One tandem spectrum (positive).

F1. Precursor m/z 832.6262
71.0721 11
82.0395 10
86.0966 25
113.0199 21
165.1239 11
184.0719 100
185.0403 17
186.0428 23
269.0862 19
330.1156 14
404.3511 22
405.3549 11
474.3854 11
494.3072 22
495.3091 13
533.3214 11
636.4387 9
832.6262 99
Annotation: Precursor ion composition C49H87NO7P+; no structure assigned. Retention 12.2 min.
Annotated peaks: 832.6262 = precursor; 636.4387 = C36H63NO6P+; 495.3091 = C27H46NO5P+•; 404.3511 = C26H46NO2+; 86.0966 = C5H12N+

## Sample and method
Source: Tunicata
Acquired on: 6545 Q-TOF LC/MS
Study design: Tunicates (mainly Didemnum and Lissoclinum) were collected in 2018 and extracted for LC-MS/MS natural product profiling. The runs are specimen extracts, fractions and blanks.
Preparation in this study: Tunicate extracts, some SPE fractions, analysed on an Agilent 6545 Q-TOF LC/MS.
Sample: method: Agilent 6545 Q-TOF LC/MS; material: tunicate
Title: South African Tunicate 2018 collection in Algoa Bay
